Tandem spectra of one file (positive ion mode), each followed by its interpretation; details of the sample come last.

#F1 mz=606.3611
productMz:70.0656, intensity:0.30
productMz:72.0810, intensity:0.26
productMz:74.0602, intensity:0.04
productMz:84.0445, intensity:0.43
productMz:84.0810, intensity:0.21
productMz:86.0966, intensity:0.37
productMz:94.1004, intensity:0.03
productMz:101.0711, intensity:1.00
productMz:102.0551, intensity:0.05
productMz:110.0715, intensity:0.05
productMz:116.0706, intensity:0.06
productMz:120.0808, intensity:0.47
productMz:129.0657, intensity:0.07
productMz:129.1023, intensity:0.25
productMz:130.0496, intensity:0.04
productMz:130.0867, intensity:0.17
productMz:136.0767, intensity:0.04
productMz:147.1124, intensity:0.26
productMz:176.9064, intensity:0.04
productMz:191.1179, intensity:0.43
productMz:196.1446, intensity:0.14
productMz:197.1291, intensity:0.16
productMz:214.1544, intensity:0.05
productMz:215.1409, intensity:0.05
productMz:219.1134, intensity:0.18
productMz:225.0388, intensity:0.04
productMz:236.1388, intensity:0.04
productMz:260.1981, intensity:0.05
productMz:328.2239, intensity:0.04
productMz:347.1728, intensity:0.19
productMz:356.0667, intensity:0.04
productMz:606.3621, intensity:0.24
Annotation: Likely formula C29H47N7O7 ([M+H]+, ion C29H48N7O7+). Likely class: Polypeptides. Estimated probability 0.98. tR 141 s.
Annotated peaks: 70.0656 C4H8N+; 72.0810 C4H10N+; 84.0445 C4H6NO+; 84.0810 C5H10N+; 86.0966 C5H12N+; 101.0711 C4H9N2O+; 102.0551 C4H8NO2+; 110.0715 C5H8N3+; 116.0706 C5H10NO2+; 120.0808 C8H10N+; 129.0657 C5H9N2O2+; 129.1023 C6H13N2O+; 130.0496 C5H8NO3+; 130.0867 C6H12NO2+; 147.1124 C6H15N2O2+; 191.1179 C11H15N2O+; 196.1446 C10H18N3O+; 197.1291 C10H17N2O2+; 214.1544 C10H20N3O2+; 219.1134 C12H15N2O2+; 236.1388 C12H18N3O2+; 606.3621 C29H48N7O7+ precursor
Structure candidates for C29H47N7O7 [M+H]+, most likely first: CCC(C)C(NC(=O)C(CCC(N)=O)NC(=O)C(Cc1ccccc1)NC(=O)C(C)N)C(=O)NC(CCCCN)C(=O)O (in silico): 0.12; something else: 0.88

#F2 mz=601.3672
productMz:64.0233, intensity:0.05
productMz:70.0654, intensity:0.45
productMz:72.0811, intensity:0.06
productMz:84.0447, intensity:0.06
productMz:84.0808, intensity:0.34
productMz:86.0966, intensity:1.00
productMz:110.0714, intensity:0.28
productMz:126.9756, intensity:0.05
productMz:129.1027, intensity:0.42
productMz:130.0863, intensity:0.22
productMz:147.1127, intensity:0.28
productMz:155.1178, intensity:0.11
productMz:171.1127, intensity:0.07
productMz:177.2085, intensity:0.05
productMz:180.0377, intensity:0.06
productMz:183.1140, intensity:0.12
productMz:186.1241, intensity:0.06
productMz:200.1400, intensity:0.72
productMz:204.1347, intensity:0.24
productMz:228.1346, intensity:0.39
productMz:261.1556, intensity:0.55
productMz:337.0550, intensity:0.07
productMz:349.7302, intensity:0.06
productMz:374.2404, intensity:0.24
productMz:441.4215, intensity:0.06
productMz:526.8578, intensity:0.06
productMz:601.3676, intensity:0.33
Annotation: Likely formula C26H48N8O8 ([M+H]+, ion C26H49N8O8+). Likely class: Polypeptides. Estimated probability 0.99. tR 127 s.
Annotated peaks: 70.0654 C4H8N+; 72.0811 C4H10N+; 84.0447 C4H6NO+; 84.0808 C5H10N+; 86.0966 C5H12N+; 110.0714 C5H8N3+; 129.1027 C6H13N2O+; 130.0863 C6H12NO2+; 147.1127 C6H15N2O2+; 155.1178 C8H15N2O+; 171.1127 C8H15N2O2+; 186.1241 C8H16N3O2+; 200.1400 C9H18N3O2+; 204.1347 C8H18N3O3+; 228.1346 C10H18N3O3+; 261.1556 C10H21N4O4+; 374.2404 C16H32N5O5+; 601.3676 C26H49N8O8+ precursor

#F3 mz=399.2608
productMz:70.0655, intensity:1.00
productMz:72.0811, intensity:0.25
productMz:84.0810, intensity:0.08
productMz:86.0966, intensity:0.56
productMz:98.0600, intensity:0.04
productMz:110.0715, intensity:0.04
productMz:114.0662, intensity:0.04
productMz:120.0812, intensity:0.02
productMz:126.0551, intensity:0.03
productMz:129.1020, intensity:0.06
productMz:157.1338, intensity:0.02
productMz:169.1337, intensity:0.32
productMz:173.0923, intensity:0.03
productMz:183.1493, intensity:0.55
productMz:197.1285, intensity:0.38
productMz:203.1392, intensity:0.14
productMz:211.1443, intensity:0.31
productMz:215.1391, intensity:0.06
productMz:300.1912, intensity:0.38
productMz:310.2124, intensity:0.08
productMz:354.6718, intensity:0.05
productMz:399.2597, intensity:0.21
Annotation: Likely formula C19H34N4O5 ([M+H]+, ion C19H35N4O5+). Estimated probability 1.00. tR 127 s.
Annotated peaks: 70.0655 C4H8N+; 72.0811 C4H10N+; 84.0810 C5H10N+; 86.0966 C5H12N+; 110.0715 C5H8N3+; 114.0662 C4H8N3O+; 129.1020 C6H13N2O+; 169.1337 C9H17N2O+; 183.1493 C10H19N2O+; 197.1285 C10H17N2O2+; 203.1392 C9H19N2O3+; 211.1443 C11H19N2O2+; 215.1391 C10H19N2O3+; 300.1912 C14H26N3O4+ (C5H9NO lost); 310.2124 C16H28N3O3+ (C3H7NO2 lost); 399.2597 C19H35N4O5+ precursor

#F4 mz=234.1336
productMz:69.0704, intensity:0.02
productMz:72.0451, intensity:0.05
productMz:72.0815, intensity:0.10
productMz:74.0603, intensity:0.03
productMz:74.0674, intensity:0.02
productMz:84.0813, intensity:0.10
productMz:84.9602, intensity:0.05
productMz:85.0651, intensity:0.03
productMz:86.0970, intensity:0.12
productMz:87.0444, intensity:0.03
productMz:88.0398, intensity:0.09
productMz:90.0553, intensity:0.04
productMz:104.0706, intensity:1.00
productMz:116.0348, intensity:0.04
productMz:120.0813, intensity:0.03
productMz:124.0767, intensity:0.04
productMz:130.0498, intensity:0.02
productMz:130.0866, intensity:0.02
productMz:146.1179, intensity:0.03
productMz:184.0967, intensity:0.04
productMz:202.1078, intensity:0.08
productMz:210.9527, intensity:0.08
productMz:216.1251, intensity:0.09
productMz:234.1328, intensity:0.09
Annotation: Likely formula C10H19NO5 ([M+H]+, ion C10H20NO5+). Estimated probability 0.97. tR 128 s.
Annotated peaks: 72.0451 C3H6NO+; 72.0815 C4H10N+; 84.0813 C5H10N+; 86.0970 C5H12N+; 88.0398 C3H6NO2+; 104.0706 C4H10NO2+; 184.0967 C9H14NO3+ (CH6O2 lost); 202.1078 C9H16NO4+ (CH4O lost); 234.1328 C10H20NO5+ precursor
Structure candidates for C10H19NO5 [M+H]+, most likely first: Methyl pantothenate, COC(=O)CCNC(=O)C(O)C(C)(C)CO: 0.58; CC(CC(=O)O)NC(=O)C(O)C(C)(C)CO: 0.06; something else: 0.36

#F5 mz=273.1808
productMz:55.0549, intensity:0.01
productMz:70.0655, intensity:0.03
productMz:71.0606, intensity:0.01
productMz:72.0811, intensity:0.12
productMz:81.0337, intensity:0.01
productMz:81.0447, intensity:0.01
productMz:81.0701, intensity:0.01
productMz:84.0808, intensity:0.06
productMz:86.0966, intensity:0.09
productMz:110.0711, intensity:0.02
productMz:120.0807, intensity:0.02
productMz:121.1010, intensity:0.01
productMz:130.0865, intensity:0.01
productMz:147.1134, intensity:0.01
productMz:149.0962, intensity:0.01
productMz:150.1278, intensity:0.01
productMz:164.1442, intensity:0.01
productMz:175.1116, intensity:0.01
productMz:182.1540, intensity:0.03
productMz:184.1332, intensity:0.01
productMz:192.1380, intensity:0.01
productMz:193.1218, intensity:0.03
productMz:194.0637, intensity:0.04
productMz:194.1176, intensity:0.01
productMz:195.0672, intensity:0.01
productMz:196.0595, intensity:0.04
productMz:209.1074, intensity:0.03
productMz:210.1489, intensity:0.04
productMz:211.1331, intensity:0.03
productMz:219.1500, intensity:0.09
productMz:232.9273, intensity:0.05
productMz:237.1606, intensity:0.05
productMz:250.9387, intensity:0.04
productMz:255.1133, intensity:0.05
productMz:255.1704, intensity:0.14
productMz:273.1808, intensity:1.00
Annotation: Tentative composition C13H25N2O4+. Estimated probability 0.78. tR 143 s.
Annotated peaks: 55.0549 C4H7+; 70.0655 C4H8N+; 71.0606 C3H7N2+; 72.0811 C4H10N+; 81.0337 C5H5O+; 81.0447 C4H5N2+; 81.0701 C6H9+; 84.0808 C5H10N+; 86.0966 C5H12N+; 120.0807 C8H10N+; 121.1010 C9H13+; 130.0865 C6H12NO2+; 147.1134 C6H15N2O2+; 149.0962 C10H13O+; 150.1278 C10H16N+; 164.1442 C11H18N+; 175.1116 C12H15O+ (CH10N2O3 lost); 182.1540 C11H20NO+ (C2H5NO3 lost); 184.1332 C10H18NO2+ (C3H7NO2 lost); 192.1380 C12H18NO+ (CH7NO3 lost); 193.1218 C12H17O2+ (CH8N2O2 lost); 194.1176 C11H16NO2+ (C2H9NO2 lost); 210.1489 C12H20NO2+ (CH5NO2 lost); 211.1331 C12H19O3+ (CH6N2O lost); 219.1500 C13H19N2O+ (3 H2O lost); 237.1606 C13H21N2O2+ (2 H2O lost); 255.1704 C13H23N2O3+ (H2O lost); 273.1808 C13H25N2O4+ precursor

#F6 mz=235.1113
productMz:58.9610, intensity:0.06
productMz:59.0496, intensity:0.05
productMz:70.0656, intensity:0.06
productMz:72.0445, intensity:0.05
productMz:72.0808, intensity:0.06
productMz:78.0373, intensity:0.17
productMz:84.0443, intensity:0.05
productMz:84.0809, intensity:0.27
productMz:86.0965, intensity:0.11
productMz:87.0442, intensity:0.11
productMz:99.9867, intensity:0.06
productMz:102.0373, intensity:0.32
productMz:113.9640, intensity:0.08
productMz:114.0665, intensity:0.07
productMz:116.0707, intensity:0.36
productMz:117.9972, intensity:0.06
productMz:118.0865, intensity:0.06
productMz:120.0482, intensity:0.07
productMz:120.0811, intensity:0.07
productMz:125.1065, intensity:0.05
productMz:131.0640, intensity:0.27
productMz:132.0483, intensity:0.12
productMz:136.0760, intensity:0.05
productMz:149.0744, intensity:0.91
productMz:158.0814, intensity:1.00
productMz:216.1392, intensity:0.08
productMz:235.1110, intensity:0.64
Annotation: Likely formula C9H18N2O3S ([M+H]+, ion C9H19N2O3S+). Estimated probability 0.95. tR 146 s.
Annotated peaks: 59.0496 C3H7O+; 70.0656 C4H8N+; 72.0445 C3H6NO+; 72.0808 C4H10N+; 78.0373 C2H8NS+; 84.0443 C4H6NO+; 84.0809 C5H10N+; 86.0965 C5H12N+; 87.0442 C4H7O2+; 102.0373 C4H8NS+; 113.9640 C3NO2S+; 116.0707 C5H10NO2+; 118.0865 C5H12NO2+; 120.0482 C4H10NOS+; 120.0811 C8H10N+; 125.1065 C7H13N2+; 131.0640 C5H11N2S+; 132.0483 C5H10NOS+; 136.0760 C8H10NO+ (CH9NO2S lost); 149.0744 C5H13N2OS+ (C4H6O2 lost); 158.0814 C7H12NO3+ (C2H7NS lost); 235.1110 C9H19N2O3S+ precursor

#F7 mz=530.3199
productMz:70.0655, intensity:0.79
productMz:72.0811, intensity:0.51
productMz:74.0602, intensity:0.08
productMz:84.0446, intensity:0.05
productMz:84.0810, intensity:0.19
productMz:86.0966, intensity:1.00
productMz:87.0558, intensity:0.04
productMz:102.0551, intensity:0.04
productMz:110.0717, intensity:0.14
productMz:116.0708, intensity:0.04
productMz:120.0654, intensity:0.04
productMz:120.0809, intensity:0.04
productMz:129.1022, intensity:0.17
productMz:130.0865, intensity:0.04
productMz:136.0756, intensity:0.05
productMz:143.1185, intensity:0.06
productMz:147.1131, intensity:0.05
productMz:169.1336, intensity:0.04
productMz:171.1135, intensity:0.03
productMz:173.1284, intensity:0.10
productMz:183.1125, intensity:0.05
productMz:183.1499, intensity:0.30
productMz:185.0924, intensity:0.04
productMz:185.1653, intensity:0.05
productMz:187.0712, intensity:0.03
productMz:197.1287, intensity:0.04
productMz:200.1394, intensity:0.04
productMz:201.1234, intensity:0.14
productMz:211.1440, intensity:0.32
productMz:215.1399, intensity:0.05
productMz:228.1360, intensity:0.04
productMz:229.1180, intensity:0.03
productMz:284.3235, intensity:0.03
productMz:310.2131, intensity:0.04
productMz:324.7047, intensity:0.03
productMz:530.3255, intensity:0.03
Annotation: Likely formula C24H43N5O8 ([M+H]+, ion C24H44N5O8+). Estimated probability 0.95. tR 142 s.
Annotated peaks: 70.0655 C4H8N+; 72.0811 C4H10N+; 74.0602 C3H8NO+; 84.0446 C4H6NO+; 84.0810 C5H10N+; 86.0966 C5H12N+; 110.0717 C5H8N3+; 129.1022 C6H13N2O+; 130.0865 C6H12NO2+; 136.0756 C8H10NO+; 143.1185 C7H15N2O+; 147.1131 C6H15N2O2+; 173.1284 C8H17N2O2+; 183.1125 C9H15N2O2+; 183.1499 C10H19N2O+; 185.1653 C10H21N2O+; 197.1287 C10H17N2O2+; 201.1234 C9H17N2O3+; 211.1440 C11H19N2O2+; 215.1399 C10H19N2O3+; 310.2131 C16H28N3O3+

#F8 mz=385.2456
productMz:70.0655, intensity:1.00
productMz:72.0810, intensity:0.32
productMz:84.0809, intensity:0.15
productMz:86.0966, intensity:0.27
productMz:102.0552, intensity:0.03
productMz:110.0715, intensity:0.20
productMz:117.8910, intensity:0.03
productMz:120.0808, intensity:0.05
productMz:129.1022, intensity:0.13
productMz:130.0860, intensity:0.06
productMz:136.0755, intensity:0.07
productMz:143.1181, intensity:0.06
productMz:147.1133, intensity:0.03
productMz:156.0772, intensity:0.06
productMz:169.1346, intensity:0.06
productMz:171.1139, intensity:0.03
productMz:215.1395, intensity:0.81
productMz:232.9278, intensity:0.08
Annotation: Likely formula C18H32N4O5 ([M+H]+, ion C18H33N4O5+). Estimated probability 0.97. tR 120 s.
Annotated peaks: 70.0655 C4H8N+; 72.0810 C4H10N+; 84.0809 C5H10N+; 86.0966 C5H12N+; 110.0715 C5H8N3+; 120.0808 C8H10N+; 129.1022 C6H13N2O+; 130.0860 C6H12NO2+; 136.0755 C8H10NO+; 143.1181 C7H15N2O+; 156.0772 C6H10N3O2+; 169.1346 C9H17N2O+; 215.1395 C10H19N2O3+
Structure candidates for C18H32N4O5 [M+H]+, most likely first: CCC(C)C(NC(=O)CN)C(=O)N1CCCC1C(=O)NC(C(=O)O)C(C)C (in silico): 0.13; CC(C)CC(NC(=O)CN)C(=O)N1CCCC1C(=O)NC(C(=O)O)C(C)C (in silico): 0.05; something else: 0.82
